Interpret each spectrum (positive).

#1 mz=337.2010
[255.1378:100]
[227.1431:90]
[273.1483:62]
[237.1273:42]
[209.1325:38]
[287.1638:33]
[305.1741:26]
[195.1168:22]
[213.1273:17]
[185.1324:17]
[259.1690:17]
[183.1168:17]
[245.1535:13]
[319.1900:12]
Composition C19H29O5+; not identified further. Confidence 1.00. Eluted at 549 s.
Peak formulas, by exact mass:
319.1900 C19H27O4+ (H2O lost)
305.1741 C18H25O4+ (CH4O lost)
287.1638 C18H23O3+ (CH6O2 lost)
273.1483 C17H21O3+ (C2H8O2 lost)
259.1690 C17H23O2+ (C2H6O3 lost)
255.1378 C17H19O2+ (C2H10O3 lost)
245.1535 C16H21O2+ (C3H8O3 lost)
237.1273 C17H17O+
227.1431 C16H19O+
209.1325 C16H17+
185.1324 C14H17+
183.1168 C14H15+

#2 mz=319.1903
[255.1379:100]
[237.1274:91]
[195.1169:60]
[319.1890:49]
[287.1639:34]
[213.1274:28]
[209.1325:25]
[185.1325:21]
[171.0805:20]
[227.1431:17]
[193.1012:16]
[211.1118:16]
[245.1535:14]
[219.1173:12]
Composition C19H27O4+; not identified further. Confidence 1.00. Eluted at 550 s.
Peak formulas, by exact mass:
319.1890 C19H27O4+ precursor
287.1639 C18H23O3+ (CH4O lost)
255.1379 C17H19O2+ (C2H8O2 lost)
245.1535 C16H21O2+ (C3H6O2 lost)
237.1274 C17H17O+ (C2H10O3 lost)
227.1431 C16H19O+ (C3H8O3 lost)
219.1173 C17H15+
213.1274 C15H17O+
209.1325 C16H17+
185.1325 C14H17+
171.0805 C12H11O+

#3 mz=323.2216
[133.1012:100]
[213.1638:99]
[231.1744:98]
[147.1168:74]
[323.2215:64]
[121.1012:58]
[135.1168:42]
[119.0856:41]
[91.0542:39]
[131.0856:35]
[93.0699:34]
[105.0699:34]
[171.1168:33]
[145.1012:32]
Composition C19H31O4+; not identified further. Confidence 1.00. Eluted at 550 s.
Peak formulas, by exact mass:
323.2215 C19H31O4+ precursor
231.1744 C16H23O+ (C3H8O3 lost)
213.1638 C16H21+
171.1168 C13H15+
147.1168 C11H15+
145.1012 C11H13+
135.1168 C10H15+
133.1012 C10H13+
131.0856 C10H11+
121.1012 C9H13+
119.0856 C9H11+
105.0699 C8H9+
93.0699 C7H9+
91.0542 C7H7+

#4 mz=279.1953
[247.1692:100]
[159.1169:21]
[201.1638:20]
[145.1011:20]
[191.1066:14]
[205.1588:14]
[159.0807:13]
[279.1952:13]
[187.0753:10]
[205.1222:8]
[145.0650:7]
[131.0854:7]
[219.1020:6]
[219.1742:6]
Composition C17H27O3+; not identified further. Confidence 1.00. Eluted at 551 s.
Peak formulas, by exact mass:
279.1952 C17H27O3+ precursor
247.1692 C16H23O2+ (CH4O lost)
219.1742 C15H23O+ (C2H4O2 lost)
205.1588 C14H21O+ (C3H6O2 lost)
205.1222 C13H17O2+ (C4H10O lost)
201.1638 C15H21+ (C2H6O3 lost)
191.1066 C12H15O2+ (C5H12O lost)
159.1169 C12H15+
145.1011 C11H13+
145.0650 C10H9O+
131.0854 C10H11+

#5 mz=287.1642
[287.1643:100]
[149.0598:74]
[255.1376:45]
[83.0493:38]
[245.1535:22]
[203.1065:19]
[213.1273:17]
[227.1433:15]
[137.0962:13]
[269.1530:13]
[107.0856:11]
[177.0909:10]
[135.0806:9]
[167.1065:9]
Composition C18H23O3+; not identified further. Confidence 1.00. Eluted at 552 s.
Peak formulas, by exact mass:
287.1643 C18H23O3+ precursor
269.1530 C18H21O2+ (H2O lost)
255.1376 C17H19O2+ (CH4O lost)
245.1535 C16H21O2+ (C2H2O lost)
227.1433 C16H19O+ (C2H4O2 lost)
213.1273 C15H17O+ (C3H6O2 lost)
203.1065 C13H15O2+ (C5H8O lost)
177.0909 C11H13O2+
167.1065 C10H15O2+
149.0598 C9H9O2+
137.0962 C9H13O+
135.0806 C9H11O+
107.0856 C8H11+
83.0493 C5H7O+

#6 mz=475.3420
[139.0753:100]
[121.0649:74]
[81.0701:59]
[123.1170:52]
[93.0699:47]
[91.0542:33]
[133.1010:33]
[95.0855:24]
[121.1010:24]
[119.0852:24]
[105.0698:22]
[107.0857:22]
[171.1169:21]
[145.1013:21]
Ion formula probably C29H47O5+. Confidence 0.90. Eluted at 557 s.
Peak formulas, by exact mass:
171.1169 C13H15+
145.1013 C11H13+
139.0753 C8H11O2+
133.1010 C10H13+
123.1170 C9H15+
121.1010 C9H13+
121.0649 C8H9O+
119.0852 C9H11+
107.0857 C8H11+
105.0698 C8H9+
95.0855 C7H11+
93.0699 C7H9+
91.0542 C7H7+
81.0701 C6H9+

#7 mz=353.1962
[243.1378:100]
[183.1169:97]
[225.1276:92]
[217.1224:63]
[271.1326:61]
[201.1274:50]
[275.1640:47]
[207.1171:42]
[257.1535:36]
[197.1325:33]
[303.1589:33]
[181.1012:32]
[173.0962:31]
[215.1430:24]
Composition C19H29O6+; not identified further. Confidence 1.00. Eluted at 559 s.
Peak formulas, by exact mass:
303.1589 C18H23O4+ (CH6O2 lost)
275.1640 C17H23O3+ (C2H6O3 lost)
271.1326 C17H19O3+ (C2H10O3 lost)
257.1535 C17H21O2+ (C2H8O4 lost)
243.1378 C16H19O2+
225.1276 C16H17O+
217.1224 C14H17O2+
215.1430 C15H19O+
207.1171 C16H15+
201.1274 C14H17O+
183.1169 C14H15+
181.1012 C14H13+
173.0962 C12H13O+

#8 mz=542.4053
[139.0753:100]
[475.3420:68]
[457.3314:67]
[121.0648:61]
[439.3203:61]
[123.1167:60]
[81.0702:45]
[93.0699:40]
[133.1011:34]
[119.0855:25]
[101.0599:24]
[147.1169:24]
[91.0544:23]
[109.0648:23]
C30H56NO7+; most likely C30H52O7 as [M+NH4]+. No structure assigned. Confidence 0.96. Eluted at 560 s.
Peak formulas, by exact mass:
475.3420 C29H47O5+ (CH9NO2 lost)
457.3314 C29H45O4+ (CH11NO3 lost)
439.3203 C29H43O3+
147.1169 C11H15+
139.0753 C8H11O2+
133.1011 C10H13+
123.1167 C9H15+
121.0648 C8H9O+
119.0855 C9H11+
109.0648 C7H9O+
101.0599 C5H9O2+
93.0699 C7H9+
91.0544 C7H7+
81.0702 C6H9+

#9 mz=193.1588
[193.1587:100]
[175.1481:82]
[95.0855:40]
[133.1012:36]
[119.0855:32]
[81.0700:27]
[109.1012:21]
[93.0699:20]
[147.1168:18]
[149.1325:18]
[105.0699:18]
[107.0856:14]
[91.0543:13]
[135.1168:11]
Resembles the [M+H-2H2O]+ spectrum of 12-Hydroxy lauric acid (O=C(O)CCCCCCCCCCCO, m/z 181.1587); the precursor differs by +C. Ion formula C13H21O+. The scaffold is a hypothesis. Eluted at 561 s.
Peak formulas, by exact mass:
193.1587 C13H21O+ precursor
175.1481 C13H19+ (H2O lost)
149.1325 C11H17+ (C2H4O lost)
147.1168 C11H15+ (C2H6O lost)
135.1168 C10H15+ (C3H6O lost)
133.1012 C10H13+ (C3H8O lost)
119.0855 C9H11+ (C4H10O lost)
109.1012 C8H13+ (C5H8O lost)
107.0856 C8H11+ (C5H10O lost)
105.0699 C8H9+ (C5H12O lost)
95.0855 C7H11+ (C6H10O lost)
93.0699 C7H9+
91.0543 C7H7+
81.0700 C6H9+

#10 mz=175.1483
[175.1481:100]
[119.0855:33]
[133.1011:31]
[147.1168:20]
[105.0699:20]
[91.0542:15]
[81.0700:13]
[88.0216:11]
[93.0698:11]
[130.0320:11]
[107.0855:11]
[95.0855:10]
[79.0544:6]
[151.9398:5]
Composition C13H19+; not identified further. Possibly formed in the source. Confidence 1.00. Eluted at 561 s.
Peak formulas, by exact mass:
175.1481 C13H19+ precursor
147.1168 C11H15+ (C2H4 lost)
133.1011 C10H13+ (C3H6 lost)
119.0855 C9H11+ (C4H8 lost)
107.0855 C8H11+ (C5H8 lost)
105.0699 C8H9+ (C5H10 lost)
95.0855 C7H11+ (C6H8 lost)
93.0698 C7H9+ (C6H10 lost)
91.0542 C7H7+ (C6H12 lost)
81.0700 C6H9+ (C7H10 lost)
79.0544 C6H7+ (C7H12 lost)

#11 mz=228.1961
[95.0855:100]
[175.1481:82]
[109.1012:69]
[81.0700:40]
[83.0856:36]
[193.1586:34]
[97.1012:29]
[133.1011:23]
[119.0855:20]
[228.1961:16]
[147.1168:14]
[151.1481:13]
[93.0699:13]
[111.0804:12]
Composition C13H26NO2+; not identified further. Class: Fatty Acyls. Confidence 1.00. Eluted at 562 s.
Peak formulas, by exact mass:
228.1961 C13H26NO2+ precursor
193.1586 C13H21O+ (H2O + NH3 lost)
175.1481 C13H19+ (2 H2O + NH3 lost)
151.1481 C11H19+ (C2H7NO2 lost)
147.1168 C11H15+ (C2H11NO2 lost)
133.1011 C10H13+ (C3H13NO2 lost)
119.0855 C9H11+
111.0804 C7H11O+
109.1012 C8H13+
97.1012 C7H13+
95.0855 C7H11+
93.0699 C7H9+
83.0856 C6H11+
81.0700 C6H9+

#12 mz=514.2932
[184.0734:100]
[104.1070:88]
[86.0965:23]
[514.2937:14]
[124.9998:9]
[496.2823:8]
Lipid: LPC 18:5 (C26H44NO7P, [M+H]+). The chain is known only by its carbons and double bonds. Eluted at 563 s.
Peak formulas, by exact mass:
514.2937 C26H45NO7P+ precursor
496.2823 C26H43NO6P+ (H2O lost)
184.0734 C5H15NO4P+
124.9998 C2H6O4P+
104.1070 C5H14NO+
86.0965 C5H12N+

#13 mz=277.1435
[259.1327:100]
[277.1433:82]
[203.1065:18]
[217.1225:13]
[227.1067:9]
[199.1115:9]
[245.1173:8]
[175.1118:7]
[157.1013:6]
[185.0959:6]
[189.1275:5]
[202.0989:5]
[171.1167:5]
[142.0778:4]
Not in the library, but it fragments like Psilostachyin B (C=C1C(=O)OC2C1CCC(C)=C1CCC(=O)OC12C) offset by +14.0157 = +CH2. Ion C16H21O4+, neutral C16H20O4. Most simply one more CH2 (methylated form or homolog), position undetermined. Treat the relationship as a lead only. Eluted at 566 s.
Peak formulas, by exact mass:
277.1433 C16H21O4+ precursor
259.1327 C16H19O3+ (H2O lost)
245.1173 C15H17O3+ (CH4O lost)
227.1067 C15H15O2+ (CH6O2 lost)
217.1225 C14H17O2+ (C2H4O2 lost)
203.1065 C13H15O2+ (C3H6O2 lost)
199.1115 C14H15O+ (C2H6O3 lost)
189.1275 C13H17O+ (C3H4O3 lost)
185.0959 C13H13O+ (C3H8O3 lost)
175.1118 C12H15O+
171.1167 C13H15+
157.1013 C12H13+

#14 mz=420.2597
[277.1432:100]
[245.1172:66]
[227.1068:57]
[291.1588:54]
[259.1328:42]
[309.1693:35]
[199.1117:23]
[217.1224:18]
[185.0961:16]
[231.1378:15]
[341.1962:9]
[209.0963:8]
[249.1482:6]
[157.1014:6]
Unassigned. Eluted at 569 s.

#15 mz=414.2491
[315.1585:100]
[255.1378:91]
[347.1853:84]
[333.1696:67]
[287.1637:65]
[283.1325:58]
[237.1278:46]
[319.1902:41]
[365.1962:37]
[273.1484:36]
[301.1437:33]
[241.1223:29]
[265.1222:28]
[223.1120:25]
C21H36NO7+; most likely C21H32O7 as [M+NH4]+. No structure assigned. Confidence 0.99. Eluted at 570 s.
Peak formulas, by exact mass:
365.1962 C20H29O6+ (CH7NO lost)
347.1853 C20H27O5+ (CH9NO2 lost)
333.1696 C19H25O5+ (C2H11NO2 lost)
319.1902 C19H27O4+ (C2H9NO3 lost)
315.1585 C19H23O4+ (C2H13NO3 lost)
301.1437 C18H21O4+
287.1637 C18H23O3+
283.1325 C18H19O3+
223.1120 C16H15O+

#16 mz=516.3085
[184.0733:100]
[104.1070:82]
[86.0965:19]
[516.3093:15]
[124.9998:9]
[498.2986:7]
[M+H]+ of LPC 18:4, C26H46NO7P (rule-based lipid annotation). Double-bond position and branching are not determined. Eluted at 572 s.
Peak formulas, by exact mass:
516.3093 C26H47NO7P+ precursor
498.2986 C26H45NO6P+ (H2O lost)
184.0733 C5H15NO4P+
124.9998 C2H6O4P+
104.1070 C5H14NO+
86.0965 C5H12N+

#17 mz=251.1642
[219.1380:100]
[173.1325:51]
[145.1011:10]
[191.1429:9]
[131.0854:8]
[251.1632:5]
C15H23O3+; most likely C15H22O3 as [M+H]+. No structure assigned. Confidence 0.96. Eluted at 575 s.
Candidates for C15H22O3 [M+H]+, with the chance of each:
C=C1C2CCC(C)(C)C1CCC(=O)C2C(=O)OC 0.06
3-(2-adamantyl)-2-(methoxymethyl)prop-2-enoic acid, COCC(=CC1C2CC3CC(C2)CC1C3)C(=O)O 0.04
something else 0.90
Peak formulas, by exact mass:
251.1632 C15H23O3+ precursor
219.1380 C14H19O2+ (CH4O lost)
191.1429 C13H19O+ (C2H4O2 lost)
173.1325 C13H17+ (C2H6O3 lost)
145.1011 C11H13+
131.0854 C10H11+

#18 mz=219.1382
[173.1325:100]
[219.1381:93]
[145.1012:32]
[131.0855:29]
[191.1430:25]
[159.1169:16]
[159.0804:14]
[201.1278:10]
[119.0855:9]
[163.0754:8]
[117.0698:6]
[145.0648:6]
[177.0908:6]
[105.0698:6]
Composition C14H19O2+; not identified further. Confidence 1.00. Eluted at 576 s.
Peak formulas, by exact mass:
219.1381 C14H19O2+ precursor
201.1278 C14H17O+ (H2O lost)
191.1430 C13H19O+ (CO lost)
177.0908 C11H13O2+ (C3H6 lost)
173.1325 C13H17+ (CH2O2 lost)
163.0754 C10H11O2+ (C4H8 lost)
159.1169 C12H15+ (C2H4O2 lost)
159.0804 C11H11O+ (C3H8O lost)
145.1012 C11H13+ (C3H6O2 lost)
145.0648 C10H9O+ (C4H10O lost)
131.0855 C10H11+ (C4H8O2 lost)
119.0855 C9H11+
117.0698 C9H9+
105.0698 C8H9+

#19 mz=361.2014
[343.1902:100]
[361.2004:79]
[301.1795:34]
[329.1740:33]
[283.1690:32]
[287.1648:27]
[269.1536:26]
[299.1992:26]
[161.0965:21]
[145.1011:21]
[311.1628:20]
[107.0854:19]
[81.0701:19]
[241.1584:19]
Composition C21H29O5+; not identified further. Confidence 1.00. Eluted at 578 s.
Peak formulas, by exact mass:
361.2004 C21H29O5+ precursor
343.1902 C21H27O4+ (H2O lost)
329.1740 C20H25O4+ (CH4O lost)
301.1795 C19H25O3+ (C2H4O2 lost)
287.1648 C18H23O3+ (C3H6O2 lost)
283.1690 C19H23O2+ (C2H6O3 lost)
269.1536 C18H21O2+ (C3H8O3 lost)
241.1584 C17H21O+
161.0965 C11H13O+
145.1011 C11H13+
107.0854 C8H11+
81.0701 C6H9+

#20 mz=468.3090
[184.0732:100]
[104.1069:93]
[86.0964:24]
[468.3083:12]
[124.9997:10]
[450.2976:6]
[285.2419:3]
Lipid: LPC 14:0 (C22H46NO7P, [M+H]+). The spectrum gives chain length, not branching or attachment site. Eluted at 580 s.
Peak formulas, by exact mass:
468.3083 C22H47NO7P+ precursor
450.2976 C22H45NO6P+ (H2O lost)
184.0732 C5H15NO4P+
124.9997 C2H6O4P+
104.1069 C5H14NO+
86.0964 C5H12N+

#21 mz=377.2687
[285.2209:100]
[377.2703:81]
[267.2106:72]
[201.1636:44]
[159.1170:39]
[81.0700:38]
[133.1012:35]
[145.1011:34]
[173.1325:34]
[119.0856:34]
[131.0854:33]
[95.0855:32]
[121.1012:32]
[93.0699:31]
Composition C23H37O4+; not identified further. Confidence 1.00. Eluted at 581 s.
Peak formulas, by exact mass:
377.2703 C23H37O4+ precursor
285.2209 C20H29O+ (C3H8O3 lost)
267.2106 C20H27+
201.1636 C15H21+
173.1325 C13H17+
159.1170 C12H15+
145.1011 C11H13+
133.1012 C10H13+
131.0854 C10H11+
121.1012 C9H13+
119.0856 C9H11+
95.0855 C7H11+
93.0699 C7H9+
81.0700 C6H9+

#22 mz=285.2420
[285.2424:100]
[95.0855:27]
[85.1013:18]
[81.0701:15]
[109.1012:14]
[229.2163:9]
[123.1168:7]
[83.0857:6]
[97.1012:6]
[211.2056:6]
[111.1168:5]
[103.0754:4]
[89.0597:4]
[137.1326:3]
Composition C17H33O3+; not identified further. Confidence 1.00. Eluted at 582 s.
Peak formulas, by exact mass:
285.2424 C17H33O3+ precursor
229.2163 C14H29O2+ (C3H4O lost)
211.2056 C14H27O+ (C3H6O2 lost)
137.1326 C10H17+
123.1168 C9H15+
111.1168 C8H15+
109.1012 C8H13+
103.0754 C5H11O2+
97.1012 C7H13+
95.0855 C7H11+
85.1013 C6H13+
83.0857 C6H11+
81.0701 C6H9+

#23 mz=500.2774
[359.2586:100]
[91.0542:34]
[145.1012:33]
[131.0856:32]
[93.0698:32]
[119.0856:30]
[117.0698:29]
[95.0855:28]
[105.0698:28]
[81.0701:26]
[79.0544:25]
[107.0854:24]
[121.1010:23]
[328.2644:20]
Lipid: LPE 20:5 (C25H42NO7P, [M+H]+). The chain is known only by its carbons and double bonds. Eluted at 585 s.
Peak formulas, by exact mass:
359.2586 C23H35O3+
328.2644 C22H34NO+
145.1012 C11H13+
131.0856 C10H11+
121.1010 C9H13+
119.0856 C9H11+
117.0698 C9H9+
107.0854 C8H11+
105.0698 C8H9+
95.0855 C7H11+
93.0698 C7H9+
91.0542 C7H7+
81.0701 C6H9+
79.0544 C6H7+

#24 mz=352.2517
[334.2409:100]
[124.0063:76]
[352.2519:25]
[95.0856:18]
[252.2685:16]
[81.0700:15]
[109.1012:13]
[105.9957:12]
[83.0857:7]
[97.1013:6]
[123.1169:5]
C17H38NO4S+; most likely C17H37NO4S as [M+H]+. No structure assigned. Class: Organic sulfonic acids and derivatives. Confidence 0.99. Eluted at 586 s.
Candidates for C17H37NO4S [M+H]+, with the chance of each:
Capnine, CC(C)CCCCCCCCCCCC(O)C(N)CS(=O)(=O)O 0.30
CCCCCCCCCCCCCCC(O)C(N)CS(=O)(=O)O (in silico) 0.08
something else 0.62
Peak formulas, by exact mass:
352.2519 C17H38NO4S+ precursor
334.2409 C17H36NO3S+ (H2O lost)
252.2685 C17H34N+ (H4O4S lost)
124.0063 C2H6NO3S+
123.1169 C9H15+
109.1012 C8H13+
105.9957 C2H4NO2S+
97.1013 C7H13+
95.0856 C7H11+
83.0857 C6H11+
81.0700 C6H9+

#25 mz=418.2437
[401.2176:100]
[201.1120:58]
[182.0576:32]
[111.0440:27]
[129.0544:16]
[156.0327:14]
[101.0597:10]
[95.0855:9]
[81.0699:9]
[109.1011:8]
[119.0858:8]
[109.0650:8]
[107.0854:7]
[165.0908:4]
Composition C20H36NO8+; not identified further. Confidence 1.00. Eluted at 586 s.
Peak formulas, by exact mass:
401.2176 C20H33O8+ (NH3 lost)
201.1120 C10H17O4+
182.0576 C9H10O4+•
165.0908 C10H13O2+
129.0544 C6H9O3+
119.0858 C9H11+
111.0440 C6H7O2+
109.1011 C8H13+
109.0650 C7H9O+
107.0854 C8H11+
101.0597 C5H9O2+
95.0855 C7H11+
81.0699 C6H9+

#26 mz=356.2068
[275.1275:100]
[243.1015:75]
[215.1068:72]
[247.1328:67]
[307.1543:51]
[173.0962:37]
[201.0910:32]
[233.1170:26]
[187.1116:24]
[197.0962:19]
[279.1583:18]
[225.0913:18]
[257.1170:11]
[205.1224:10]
C18H30NO6+; most likely C18H26O6 as [M+NH4]+. No structure assigned. Confidence 0.99. Eluted at 586 s.
Peak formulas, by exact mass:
307.1543 C17H23O5+ (CH7NO lost)
279.1583 C16H23O4+ (C2H7NO2 lost)
275.1275 C16H19O4+ (C2H11NO2 lost)
257.1170 C16H17O3+ (C2H13NO3 lost)
247.1328 C15H19O3+
243.1015 C15H15O3+
225.0913 C15H13O2+
205.1224 C13H17O2+
187.1116 C13H15O+
173.0962 C12H13O+

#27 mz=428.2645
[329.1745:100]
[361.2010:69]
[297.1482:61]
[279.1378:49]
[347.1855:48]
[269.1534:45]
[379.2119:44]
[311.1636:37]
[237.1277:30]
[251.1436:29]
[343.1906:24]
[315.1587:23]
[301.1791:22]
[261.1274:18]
C22H38NO7+; most likely C22H34O7 as [M+NH4]+. No structure assigned. Confidence 0.99. Eluted at 587 s.
Peak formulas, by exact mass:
379.2119 C21H31O6+ (CH7NO lost)
361.2010 C21H29O5+ (CH9NO2 lost)
347.1855 C20H27O5+ (C2H11NO2 lost)
343.1906 C21H27O4+ (CH11NO3 lost)
329.1745 C20H25O4+ (C2H13NO3 lost)
315.1587 C19H23O4+
311.1636 C20H23O3+
301.1791 C19H25O3+
297.1482 C19H21O3+

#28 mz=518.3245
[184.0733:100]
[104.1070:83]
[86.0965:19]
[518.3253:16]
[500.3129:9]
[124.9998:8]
Lipid: LPC 18:3 (C26H48NO7P, [M+H]+). The chain is known only by its carbons and double bonds. Eluted at 589 s.
Peak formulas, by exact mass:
518.3253 C26H49NO7P+ precursor
500.3129 C26H47NO6P+ (H2O lost)
184.0733 C5H15NO4P+
124.9998 C2H6O4P+
104.1070 C5H14NO+
86.0965 C5H12N+

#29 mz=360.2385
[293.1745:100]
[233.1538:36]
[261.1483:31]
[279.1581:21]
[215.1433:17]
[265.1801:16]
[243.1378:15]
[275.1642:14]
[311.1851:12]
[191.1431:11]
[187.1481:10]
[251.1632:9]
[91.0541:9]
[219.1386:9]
C18H34NO6+; most likely C18H30O6 as [M+NH4]+. No structure assigned. Confidence 0.96. Eluted at 590 s.
Peak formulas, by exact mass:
311.1851 C17H27O5+ (CH7NO lost)
293.1745 C17H25O4+ (CH9NO2 lost)
279.1581 C16H23O4+ (C2H11NO2 lost)
275.1642 C17H23O3+ (CH11NO3 lost)
265.1801 C16H25O3+ (C2H9NO3 lost)
261.1483 C16H21O3+ (C2H13NO3 lost)
251.1632 C15H23O3+
243.1378 C16H19O2+
233.1538 C15H21O2+
215.1433 C15H19O+
191.1431 C13H19O+
187.1481 C14H19+
91.0541 C7H7+

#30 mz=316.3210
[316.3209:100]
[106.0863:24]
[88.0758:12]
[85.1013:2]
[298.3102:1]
Composition C19H42NO2+; not identified further. Confidence 1.00. Eluted at 592 s.
Peak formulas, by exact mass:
316.3209 C19H42NO2+ precursor
298.3102 C19H40NO+ (H2O lost)
85.1013 C6H13+

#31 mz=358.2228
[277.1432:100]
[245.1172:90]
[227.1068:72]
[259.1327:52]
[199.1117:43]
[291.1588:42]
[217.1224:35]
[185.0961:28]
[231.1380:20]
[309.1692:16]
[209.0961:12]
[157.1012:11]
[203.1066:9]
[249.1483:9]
C18H32NO6+; most likely C18H28O6 as [M+NH4]+. No structure assigned. Confidence 0.98. Eluted at 593 s.
Peak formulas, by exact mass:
309.1692 C17H25O5+ (CH7NO lost)
291.1588 C17H23O4+ (CH9NO2 lost)
277.1432 C16H21O4+ (C2H11NO2 lost)
259.1327 C16H19O3+ (C2H13NO3 lost)
249.1483 C15H21O3+
245.1172 C15H17O3+
231.1380 C15H19O2+
227.1068 C15H15O2+
185.0961 C13H13O+
157.1012 C12H13+

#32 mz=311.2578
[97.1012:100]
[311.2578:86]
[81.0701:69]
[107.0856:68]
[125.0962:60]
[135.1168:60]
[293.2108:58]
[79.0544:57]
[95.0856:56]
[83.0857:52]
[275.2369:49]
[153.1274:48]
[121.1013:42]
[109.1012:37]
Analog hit: FA 20:2 | [M+H]+ | delta +1.9793 | +O -CH2. Ion C19H35O3+, neutral C19H34O3. Treat the relationship as a lead only. Eluted at 594 s.
Peak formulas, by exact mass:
311.2578 C19H35O3+ precursor
275.2369 C19H31O+ (2 H2O lost)
153.1274 C10H17O+
135.1168 C10H15+
125.0962 C8H13O+
121.1013 C9H13+
109.1012 C8H13+
107.0856 C8H11+
97.1012 C7H13+
95.0856 C7H11+
83.0857 C6H11+
81.0701 C6H9+
79.0544 C6H7+

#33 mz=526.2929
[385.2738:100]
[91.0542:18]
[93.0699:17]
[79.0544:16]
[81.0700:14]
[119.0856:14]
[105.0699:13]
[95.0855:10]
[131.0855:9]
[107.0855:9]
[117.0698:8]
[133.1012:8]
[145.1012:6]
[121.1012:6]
Level 3: LPE 22:6 | C27H44NO7P | [M+H]+. The chain is known only by its carbons and double bonds. Eluted at 596 s.
Peak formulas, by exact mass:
385.2738 C25H37O3+
145.1012 C11H13+
133.1012 C10H13+
131.0855 C10H11+
121.1012 C9H13+
119.0856 C9H11+
117.0698 C9H9+
107.0855 C8H11+
105.0699 C8H9+
95.0855 C7H11+
93.0699 C7H9+
91.0542 C7H7+
81.0700 C6H9+
79.0544 C6H7+

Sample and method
Source given for the study: environmental samples
Mass spectrometer: Q Exactive
Material: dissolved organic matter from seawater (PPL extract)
Extract: solid phase extraction (PPL), methanol
Method: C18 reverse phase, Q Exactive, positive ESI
Study: Lab ETNP 2017 and 2018
